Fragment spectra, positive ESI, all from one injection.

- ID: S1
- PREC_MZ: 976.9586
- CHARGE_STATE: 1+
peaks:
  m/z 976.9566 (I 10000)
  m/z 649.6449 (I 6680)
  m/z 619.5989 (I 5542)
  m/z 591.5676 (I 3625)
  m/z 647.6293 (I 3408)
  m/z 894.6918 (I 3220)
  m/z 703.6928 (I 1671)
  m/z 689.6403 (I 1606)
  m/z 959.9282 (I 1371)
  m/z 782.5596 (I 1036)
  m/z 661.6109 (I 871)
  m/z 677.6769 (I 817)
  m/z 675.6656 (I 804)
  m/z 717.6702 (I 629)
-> Main product ions: 649.6449 C43H85O3+, 619.5989 C41H79O3+. Tentative composition C63H126NO5+. It comes off at 752 s.

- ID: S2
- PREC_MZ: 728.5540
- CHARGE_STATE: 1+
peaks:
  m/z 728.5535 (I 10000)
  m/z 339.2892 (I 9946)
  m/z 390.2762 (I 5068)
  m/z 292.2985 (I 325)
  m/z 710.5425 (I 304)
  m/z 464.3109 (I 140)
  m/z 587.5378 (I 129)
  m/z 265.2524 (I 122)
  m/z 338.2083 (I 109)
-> The ion is C41H79NO7P+. Class: Glycerophospholipids. It comes off at 649 s.

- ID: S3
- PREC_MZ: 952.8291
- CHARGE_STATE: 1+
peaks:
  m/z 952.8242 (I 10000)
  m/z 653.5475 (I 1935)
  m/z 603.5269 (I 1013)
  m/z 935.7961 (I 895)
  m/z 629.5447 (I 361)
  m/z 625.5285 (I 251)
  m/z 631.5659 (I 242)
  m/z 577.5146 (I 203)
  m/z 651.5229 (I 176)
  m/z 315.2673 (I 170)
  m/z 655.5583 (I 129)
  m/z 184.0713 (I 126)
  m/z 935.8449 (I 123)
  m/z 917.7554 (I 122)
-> Level 4: C61H110NO6+. It comes off at 638 s.

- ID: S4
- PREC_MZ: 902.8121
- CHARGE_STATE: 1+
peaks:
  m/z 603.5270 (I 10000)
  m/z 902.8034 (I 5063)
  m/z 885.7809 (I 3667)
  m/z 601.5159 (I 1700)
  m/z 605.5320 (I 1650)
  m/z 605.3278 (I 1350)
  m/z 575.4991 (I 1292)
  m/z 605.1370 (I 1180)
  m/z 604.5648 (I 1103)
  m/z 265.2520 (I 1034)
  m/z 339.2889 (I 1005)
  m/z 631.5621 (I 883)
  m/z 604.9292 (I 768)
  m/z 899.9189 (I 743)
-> Formula only (level 4): ion C57H108NO6+; adduct uncertain. It comes off at 639 s.

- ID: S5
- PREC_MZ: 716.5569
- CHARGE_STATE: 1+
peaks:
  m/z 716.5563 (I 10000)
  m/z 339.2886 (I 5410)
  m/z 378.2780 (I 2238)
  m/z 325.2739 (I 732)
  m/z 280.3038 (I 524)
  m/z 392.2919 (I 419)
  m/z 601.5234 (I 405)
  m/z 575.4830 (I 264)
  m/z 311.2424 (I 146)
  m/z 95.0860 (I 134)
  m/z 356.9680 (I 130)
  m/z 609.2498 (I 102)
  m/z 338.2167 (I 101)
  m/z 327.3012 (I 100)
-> Fragments: 601.5234 C39H69O4+, 575.4830 C33H68O5P+, 339.2886 C21H39O3+, 325.2739 C20H37O3+. The ion is C40H79NO7P+. Class: Glycerophospholipids. It comes off at 659 s.

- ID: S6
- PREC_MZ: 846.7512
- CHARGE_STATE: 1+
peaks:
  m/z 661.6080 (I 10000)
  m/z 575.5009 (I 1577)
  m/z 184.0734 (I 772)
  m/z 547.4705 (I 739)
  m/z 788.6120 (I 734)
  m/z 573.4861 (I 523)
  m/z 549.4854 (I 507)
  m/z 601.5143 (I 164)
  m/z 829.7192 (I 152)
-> Fragments: 661.6080 C43H81O4+, 575.5009 C37H67O4+. C53H100NO6+; most likely C53H96O6 as [M+NH4]+. No structure assigned. Class: Glycerolipids. It comes off at 785 s.

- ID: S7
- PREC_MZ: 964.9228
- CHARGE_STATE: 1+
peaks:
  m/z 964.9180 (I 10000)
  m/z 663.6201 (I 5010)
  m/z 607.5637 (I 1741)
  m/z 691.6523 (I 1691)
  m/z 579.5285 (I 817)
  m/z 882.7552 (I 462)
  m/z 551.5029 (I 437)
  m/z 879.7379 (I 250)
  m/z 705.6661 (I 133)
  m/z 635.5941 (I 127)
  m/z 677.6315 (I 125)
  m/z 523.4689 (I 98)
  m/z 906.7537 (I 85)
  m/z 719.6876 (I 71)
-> Assigned ions: 607.5637 C39H75O4+, 551.5029 C35H67O4+. Formula only (level 4): ion C61H122NO6+; adduct uncertain. It comes off at 716 s.

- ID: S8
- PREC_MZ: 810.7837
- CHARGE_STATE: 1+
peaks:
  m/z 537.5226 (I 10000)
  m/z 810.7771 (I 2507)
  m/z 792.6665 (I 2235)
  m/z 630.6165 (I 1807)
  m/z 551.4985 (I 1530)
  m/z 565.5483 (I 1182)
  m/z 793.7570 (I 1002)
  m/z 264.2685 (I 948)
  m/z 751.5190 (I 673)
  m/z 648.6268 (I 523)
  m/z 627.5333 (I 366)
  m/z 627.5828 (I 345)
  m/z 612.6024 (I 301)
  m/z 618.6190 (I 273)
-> Fragments: 537.5226 C35H69O3+, 264.2685 C18H34N+. C51H104NO5+; most likely C51H100O5 as [M+NH4]+. No structure assigned. Class: Glycerolipids. It comes off at 662 s.

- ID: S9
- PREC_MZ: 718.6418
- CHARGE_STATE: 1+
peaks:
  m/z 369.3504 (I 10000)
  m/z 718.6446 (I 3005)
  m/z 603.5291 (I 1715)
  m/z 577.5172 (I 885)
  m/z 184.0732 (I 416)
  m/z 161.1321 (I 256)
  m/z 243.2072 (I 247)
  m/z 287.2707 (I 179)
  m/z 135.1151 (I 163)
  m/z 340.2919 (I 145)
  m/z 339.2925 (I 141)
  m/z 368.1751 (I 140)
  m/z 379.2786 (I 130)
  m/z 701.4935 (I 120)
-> Lipid: CE 22:4 (C49H80O2, [M+NH4]+). It comes off at 654 s.

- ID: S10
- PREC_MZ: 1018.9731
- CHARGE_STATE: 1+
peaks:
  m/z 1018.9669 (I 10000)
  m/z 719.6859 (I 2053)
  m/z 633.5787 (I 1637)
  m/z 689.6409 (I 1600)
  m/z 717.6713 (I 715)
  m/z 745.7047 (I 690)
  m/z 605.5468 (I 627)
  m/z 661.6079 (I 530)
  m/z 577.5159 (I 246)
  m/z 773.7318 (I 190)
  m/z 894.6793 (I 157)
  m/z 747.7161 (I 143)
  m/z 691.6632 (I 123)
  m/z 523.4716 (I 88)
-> triacylglycerol; TG 62:1; C65H124O6; [M+NH4]+. It comes off at 736 s.

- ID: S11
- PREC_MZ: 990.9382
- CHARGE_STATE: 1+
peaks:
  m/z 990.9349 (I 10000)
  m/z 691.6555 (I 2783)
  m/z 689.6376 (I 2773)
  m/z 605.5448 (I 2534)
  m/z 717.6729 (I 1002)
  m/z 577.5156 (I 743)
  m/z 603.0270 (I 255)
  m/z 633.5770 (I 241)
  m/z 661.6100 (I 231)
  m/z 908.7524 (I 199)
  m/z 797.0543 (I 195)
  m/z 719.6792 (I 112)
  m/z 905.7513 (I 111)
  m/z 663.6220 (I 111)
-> Assigned ions: 717.6729 C47H89O4+, 691.6555 C45H87O4+, 577.5156 C37H69O4+. The ion is C63H124NO6+. Class: Glycerolipids. It comes off at 716 s.

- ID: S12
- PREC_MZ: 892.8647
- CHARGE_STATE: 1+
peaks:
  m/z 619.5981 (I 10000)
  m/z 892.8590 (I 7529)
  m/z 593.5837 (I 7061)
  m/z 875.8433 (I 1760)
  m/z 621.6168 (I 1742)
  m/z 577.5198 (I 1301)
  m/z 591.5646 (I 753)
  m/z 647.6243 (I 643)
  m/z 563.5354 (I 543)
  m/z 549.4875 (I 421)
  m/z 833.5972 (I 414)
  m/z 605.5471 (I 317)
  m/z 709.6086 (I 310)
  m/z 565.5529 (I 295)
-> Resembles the [M+NH4]+ spectrum of TG O-58:2 (m/z 946.9161); the precursor differs by -C4H6. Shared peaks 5, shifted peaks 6. So [M+NH4]+ of C57H110O5. The scaffold is a hypothesis. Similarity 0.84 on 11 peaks. It comes off at 693 s.

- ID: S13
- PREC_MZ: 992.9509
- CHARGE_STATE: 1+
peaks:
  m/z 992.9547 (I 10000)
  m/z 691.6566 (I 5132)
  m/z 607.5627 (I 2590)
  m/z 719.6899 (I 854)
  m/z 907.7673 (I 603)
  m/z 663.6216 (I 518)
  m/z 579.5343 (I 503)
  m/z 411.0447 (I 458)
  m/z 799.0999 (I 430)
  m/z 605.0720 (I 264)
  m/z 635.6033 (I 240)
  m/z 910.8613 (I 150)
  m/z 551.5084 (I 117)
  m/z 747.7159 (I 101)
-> Assigned ions: 719.6899 C47H91O4+, 691.6566 C45H87O4+, 607.5627 C39H75O4+, 579.5343 C37H71O4+. Lipid: TG 60:0 (C63H122O6, [M+NH4]+). It comes off at 735 s.

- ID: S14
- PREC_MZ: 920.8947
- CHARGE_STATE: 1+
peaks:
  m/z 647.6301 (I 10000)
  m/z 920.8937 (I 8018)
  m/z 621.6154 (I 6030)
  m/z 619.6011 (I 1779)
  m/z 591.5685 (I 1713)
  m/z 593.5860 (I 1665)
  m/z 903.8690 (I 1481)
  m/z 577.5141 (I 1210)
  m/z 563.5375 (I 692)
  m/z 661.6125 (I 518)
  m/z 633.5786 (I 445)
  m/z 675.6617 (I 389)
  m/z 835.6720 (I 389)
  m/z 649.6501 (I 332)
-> Tentative composition C59H118NO5+. It comes off at 708 s.

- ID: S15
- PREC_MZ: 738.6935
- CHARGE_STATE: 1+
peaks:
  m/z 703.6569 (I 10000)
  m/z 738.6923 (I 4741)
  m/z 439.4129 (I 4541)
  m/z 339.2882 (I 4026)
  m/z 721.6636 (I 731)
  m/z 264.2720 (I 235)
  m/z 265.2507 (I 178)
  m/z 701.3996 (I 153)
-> [M+NH4]+ of DG 18:1_25:0, C46H88O5 (rule-based lipid annotation). Double-bond positions are not determined. It comes off at 593 s.

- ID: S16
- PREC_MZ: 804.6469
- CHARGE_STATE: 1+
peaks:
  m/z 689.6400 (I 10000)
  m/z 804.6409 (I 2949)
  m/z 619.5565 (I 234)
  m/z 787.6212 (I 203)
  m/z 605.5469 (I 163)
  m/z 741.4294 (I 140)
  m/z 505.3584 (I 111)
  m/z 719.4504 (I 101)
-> The ion is C45H91NO8P+. Class: Glycerophospholipids. It comes off at 830 s.

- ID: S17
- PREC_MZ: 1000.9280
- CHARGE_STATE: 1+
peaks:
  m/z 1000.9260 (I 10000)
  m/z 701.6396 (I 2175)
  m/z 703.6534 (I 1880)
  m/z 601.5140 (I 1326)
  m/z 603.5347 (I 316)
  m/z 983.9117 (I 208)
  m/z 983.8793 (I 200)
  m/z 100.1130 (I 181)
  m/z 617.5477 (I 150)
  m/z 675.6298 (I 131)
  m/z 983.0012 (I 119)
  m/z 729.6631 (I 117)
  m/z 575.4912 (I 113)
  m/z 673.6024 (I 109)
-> Main product ions: 701.6396 C46H85O4+, 675.6298 C44H83O4+, 617.5477 C40H73O4+, 603.5347 C39H71O4+. The ion is C64H122NO6+. Class: Glycerolipids. It comes off at 692 s.

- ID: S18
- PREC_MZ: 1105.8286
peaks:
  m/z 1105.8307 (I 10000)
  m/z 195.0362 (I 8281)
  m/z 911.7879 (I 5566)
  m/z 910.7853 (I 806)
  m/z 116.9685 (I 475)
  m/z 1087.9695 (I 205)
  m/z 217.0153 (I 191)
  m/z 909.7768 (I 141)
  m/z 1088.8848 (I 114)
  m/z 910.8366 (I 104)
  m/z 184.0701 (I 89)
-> Unknown. It comes off at 648 s.

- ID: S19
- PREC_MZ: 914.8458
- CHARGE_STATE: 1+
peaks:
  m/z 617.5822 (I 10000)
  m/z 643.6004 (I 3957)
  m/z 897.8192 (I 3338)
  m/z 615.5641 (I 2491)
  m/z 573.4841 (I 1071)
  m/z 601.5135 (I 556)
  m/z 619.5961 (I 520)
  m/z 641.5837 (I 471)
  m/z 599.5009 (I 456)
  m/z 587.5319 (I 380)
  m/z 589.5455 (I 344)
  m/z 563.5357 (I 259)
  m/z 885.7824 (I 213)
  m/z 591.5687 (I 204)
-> C59H112NO5+; most likely C59H108O5 as [M+NH4]+. No structure assigned. Class: Glycerolipids. It comes off at 665 s.

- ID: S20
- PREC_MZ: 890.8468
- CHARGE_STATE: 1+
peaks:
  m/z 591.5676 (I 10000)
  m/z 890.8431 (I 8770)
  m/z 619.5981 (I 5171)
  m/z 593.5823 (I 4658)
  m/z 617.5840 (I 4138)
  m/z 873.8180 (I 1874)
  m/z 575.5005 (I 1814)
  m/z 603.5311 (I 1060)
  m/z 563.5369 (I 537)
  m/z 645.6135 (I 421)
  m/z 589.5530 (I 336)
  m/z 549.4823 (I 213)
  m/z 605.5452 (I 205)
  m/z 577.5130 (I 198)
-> Fragments: 593.5823 C39H77O3+, 591.5676 C39H75O3+. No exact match. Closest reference: TG 56:2 ([M+NH4]+ 932.8641), shifted by -42.0106 (-C2H2O). 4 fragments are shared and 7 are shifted. So [M+NH4]+ of C57H108O5. The formula is firmer than the structure. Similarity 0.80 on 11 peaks. It comes off at 678 s.

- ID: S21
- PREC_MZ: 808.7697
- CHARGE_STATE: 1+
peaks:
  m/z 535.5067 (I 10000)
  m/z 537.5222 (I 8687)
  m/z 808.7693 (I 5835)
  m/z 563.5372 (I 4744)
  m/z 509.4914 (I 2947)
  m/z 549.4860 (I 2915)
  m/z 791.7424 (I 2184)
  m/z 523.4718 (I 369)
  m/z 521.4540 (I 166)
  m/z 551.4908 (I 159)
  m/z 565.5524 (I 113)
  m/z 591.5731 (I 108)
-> The ion is C51H102NO5+. Class: Glycerolipids. It comes off at 646 s.

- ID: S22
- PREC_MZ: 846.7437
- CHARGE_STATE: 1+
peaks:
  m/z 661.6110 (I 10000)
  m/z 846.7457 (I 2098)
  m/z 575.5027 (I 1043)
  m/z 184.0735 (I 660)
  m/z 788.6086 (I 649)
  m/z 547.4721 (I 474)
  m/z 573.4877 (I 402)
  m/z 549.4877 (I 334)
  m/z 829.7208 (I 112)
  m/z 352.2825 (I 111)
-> C53H100NO6+; most likely C53H96O6 as [M+NH4]+. No structure assigned. Class: Glycerolipids. It comes off at 825 s.

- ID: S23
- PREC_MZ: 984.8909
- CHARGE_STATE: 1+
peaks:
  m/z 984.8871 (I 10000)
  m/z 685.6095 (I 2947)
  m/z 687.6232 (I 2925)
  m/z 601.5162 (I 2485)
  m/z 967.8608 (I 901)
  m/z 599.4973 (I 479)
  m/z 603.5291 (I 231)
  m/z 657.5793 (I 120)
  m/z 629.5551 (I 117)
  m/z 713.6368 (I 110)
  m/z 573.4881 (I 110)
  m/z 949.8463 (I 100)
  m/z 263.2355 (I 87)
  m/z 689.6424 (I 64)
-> The ion is C63H118NO6+. Class: Glycerolipids. It comes off at 671 s.

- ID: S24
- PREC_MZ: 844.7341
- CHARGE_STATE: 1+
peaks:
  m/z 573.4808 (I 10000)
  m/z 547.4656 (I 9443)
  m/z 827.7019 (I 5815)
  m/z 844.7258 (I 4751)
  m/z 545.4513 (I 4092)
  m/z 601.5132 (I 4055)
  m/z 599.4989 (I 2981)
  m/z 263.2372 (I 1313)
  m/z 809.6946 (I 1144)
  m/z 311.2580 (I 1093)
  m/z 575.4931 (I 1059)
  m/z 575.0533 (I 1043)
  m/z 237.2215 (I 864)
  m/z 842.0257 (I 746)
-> The ion is best explained as C53H98NO6+. It comes off at 598 s.

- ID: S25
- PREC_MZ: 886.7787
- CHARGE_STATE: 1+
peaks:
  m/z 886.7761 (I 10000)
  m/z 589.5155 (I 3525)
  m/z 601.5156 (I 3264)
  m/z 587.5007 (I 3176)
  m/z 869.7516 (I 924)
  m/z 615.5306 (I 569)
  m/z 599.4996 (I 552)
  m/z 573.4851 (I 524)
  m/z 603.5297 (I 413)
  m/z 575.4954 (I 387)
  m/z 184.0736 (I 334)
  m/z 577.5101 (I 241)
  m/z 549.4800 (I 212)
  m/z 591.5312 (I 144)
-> Level 4: C56H104NO6+. It comes off at 624 s.

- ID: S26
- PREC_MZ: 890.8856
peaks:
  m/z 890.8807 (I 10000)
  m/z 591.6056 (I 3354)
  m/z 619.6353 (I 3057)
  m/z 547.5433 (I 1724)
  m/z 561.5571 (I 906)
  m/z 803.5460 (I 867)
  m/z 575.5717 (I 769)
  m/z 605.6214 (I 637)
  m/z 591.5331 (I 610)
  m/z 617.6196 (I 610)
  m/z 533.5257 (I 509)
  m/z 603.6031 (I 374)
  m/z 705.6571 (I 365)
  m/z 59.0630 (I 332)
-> No confident match or formula. It comes off at 726 s.

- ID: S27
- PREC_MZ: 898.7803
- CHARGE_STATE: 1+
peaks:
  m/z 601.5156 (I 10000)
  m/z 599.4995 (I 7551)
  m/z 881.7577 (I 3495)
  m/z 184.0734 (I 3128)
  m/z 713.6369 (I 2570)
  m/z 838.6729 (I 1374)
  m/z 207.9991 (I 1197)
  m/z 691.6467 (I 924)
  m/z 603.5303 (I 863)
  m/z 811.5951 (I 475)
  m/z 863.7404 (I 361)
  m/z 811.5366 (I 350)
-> Fragment formulas: 881.7577 C57H101O6+, 603.5303 C39H71O4+, 601.5156 C39H69O4+, 599.4995 C39H67O4+. Precursor ion composition C57H104NO6+; no structure assigned. It comes off at 779 s.

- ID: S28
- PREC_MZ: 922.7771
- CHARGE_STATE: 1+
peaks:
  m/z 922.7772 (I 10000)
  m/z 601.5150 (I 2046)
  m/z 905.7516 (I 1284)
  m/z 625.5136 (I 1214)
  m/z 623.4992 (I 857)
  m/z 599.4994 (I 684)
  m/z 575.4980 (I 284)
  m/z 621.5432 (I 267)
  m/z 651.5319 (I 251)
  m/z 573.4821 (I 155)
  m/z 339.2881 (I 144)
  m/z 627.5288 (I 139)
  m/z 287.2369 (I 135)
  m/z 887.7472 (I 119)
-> Precursor ion composition C59H104NO6+; no structure assigned. It comes off at 612 s.

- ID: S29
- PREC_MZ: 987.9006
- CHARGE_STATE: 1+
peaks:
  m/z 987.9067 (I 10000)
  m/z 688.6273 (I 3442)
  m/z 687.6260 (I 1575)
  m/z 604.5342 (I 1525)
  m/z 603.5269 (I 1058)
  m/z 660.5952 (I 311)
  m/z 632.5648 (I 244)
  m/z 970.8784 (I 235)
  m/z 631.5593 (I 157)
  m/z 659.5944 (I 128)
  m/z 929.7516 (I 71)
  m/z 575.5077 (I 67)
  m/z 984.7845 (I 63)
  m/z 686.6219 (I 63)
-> The ion is C62H119N2O6+. Another ion of the same compound would help confirm this. It comes off at 676 s.

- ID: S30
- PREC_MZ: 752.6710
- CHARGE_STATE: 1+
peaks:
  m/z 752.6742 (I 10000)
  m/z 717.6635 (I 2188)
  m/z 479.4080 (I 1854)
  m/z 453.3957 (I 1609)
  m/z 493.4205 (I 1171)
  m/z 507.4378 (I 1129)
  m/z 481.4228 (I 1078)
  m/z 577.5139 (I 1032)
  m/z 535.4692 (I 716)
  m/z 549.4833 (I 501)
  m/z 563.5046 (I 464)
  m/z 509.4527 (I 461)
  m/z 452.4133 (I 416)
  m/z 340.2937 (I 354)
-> The ion is C46H90NO6+. Class: Glycerolipids. It comes off at 583 s.

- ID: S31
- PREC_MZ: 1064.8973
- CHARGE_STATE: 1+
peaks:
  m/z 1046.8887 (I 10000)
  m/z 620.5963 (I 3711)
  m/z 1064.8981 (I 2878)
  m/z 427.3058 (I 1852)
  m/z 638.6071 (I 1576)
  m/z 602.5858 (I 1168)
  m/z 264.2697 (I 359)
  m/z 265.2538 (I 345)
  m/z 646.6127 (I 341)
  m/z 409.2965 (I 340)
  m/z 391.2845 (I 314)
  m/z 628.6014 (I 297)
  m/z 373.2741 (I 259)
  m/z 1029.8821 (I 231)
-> C64H122NO10+; most likely C64H121NO10 as [M+H]+. No structure assigned. Class: Sphingolipids. It comes off at 584 s.
Possible structures for C64H121NO10 [M+H]+ (probability): 0.29 CCCCCCC=CCCCCCCCCCC(=O)OC1C(OCC(NC(=O)C(O)CCCCCCCCCCCCCCCCCCCC)C(O)C=CCCCCCCCCCCCCC)OC(CO)C(O)C1O | 0.71 not listed

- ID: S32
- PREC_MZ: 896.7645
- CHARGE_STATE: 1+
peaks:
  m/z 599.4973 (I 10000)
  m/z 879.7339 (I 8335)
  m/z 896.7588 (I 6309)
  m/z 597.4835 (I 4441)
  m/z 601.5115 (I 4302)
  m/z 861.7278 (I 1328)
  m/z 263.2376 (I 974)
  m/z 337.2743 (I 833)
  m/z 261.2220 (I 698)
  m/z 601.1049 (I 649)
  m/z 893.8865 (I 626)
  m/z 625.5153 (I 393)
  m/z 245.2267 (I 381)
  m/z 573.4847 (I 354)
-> The ion is best explained as C57H102NO6+. It comes off at 604 s.

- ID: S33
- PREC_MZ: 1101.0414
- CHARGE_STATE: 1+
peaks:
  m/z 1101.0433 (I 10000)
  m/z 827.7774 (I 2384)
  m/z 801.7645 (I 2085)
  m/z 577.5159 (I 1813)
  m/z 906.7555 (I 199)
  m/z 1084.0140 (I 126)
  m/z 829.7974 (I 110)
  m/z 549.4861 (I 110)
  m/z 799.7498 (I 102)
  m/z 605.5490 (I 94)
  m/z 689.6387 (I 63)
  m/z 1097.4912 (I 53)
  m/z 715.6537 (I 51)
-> The ion is C71H138NO6+. Class: Glycerolipids. It comes off at 787 s.

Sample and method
Sample origin: Mus musculus
Material: sciatic nerve
Genotype: wild type
Time: 36 weeks of age
Treatment: control diet
Method: QTOF positive mode
Strain: BKS (C57BLKS/J)
Project: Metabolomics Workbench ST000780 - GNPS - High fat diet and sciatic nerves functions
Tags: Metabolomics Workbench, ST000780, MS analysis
